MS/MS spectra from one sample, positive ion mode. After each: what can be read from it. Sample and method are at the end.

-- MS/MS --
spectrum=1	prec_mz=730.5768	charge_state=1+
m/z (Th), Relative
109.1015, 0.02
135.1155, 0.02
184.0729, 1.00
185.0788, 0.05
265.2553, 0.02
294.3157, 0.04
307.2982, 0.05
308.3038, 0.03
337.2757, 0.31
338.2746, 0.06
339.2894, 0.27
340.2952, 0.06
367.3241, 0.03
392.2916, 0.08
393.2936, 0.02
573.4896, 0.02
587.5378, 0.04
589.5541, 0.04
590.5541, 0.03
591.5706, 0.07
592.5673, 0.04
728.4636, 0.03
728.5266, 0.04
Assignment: The ion is C41H81NO7P+. Class: Glycerophospholipids. Confidence 1.00. Retention time: 10.6 min.
Peak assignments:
- 591.5706 C39H75O3+
- 589.5541 C39H73O3+
- 392.2916 C20H43NO4P+
- 339.2894 C21H39O3+
- 294.3157 C20H40N+
- 184.0729 C5H15NO4P+

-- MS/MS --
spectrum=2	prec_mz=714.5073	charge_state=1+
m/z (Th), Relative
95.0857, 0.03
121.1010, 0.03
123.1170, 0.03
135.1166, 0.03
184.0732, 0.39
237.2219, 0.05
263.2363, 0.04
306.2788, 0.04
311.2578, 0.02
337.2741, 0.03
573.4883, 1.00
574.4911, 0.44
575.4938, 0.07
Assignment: The ion is C39H73NO8P+. Confidence 1.00. Retention time: 10.6 min.
Peak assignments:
- 573.4883 C37H65O4+
- 306.2788 C20H36NO+
- 237.2219 C16H29O+
- 184.0732 C5H15NO4P+

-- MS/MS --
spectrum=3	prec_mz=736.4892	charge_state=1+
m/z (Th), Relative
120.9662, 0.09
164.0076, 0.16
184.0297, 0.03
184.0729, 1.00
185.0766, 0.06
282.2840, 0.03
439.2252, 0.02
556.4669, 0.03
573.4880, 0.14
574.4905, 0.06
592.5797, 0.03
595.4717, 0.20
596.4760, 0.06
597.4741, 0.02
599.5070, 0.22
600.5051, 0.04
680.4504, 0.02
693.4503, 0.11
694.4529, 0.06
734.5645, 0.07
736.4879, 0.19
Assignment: The ion is C39H72NNaO8P+. Class: Glycerophospholipids. This ion alone may not settle the call. Confidence 0.96. Retention time: 10.6 min.
Peak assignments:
- 736.4879 precursor
- 693.4503 C37H67NaO8P+ (C2H5N lost)
- 164.0076 C2H8NNaO4P+

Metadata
Source given for the study: food metagenome
MS platform: maXis
Method: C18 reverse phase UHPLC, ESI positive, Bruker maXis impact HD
Extract: ethanol-water (19:1)
Material: Worm
Setting: solid material, frozen
Data set: GFOP - Food - Beverage - Data set 1
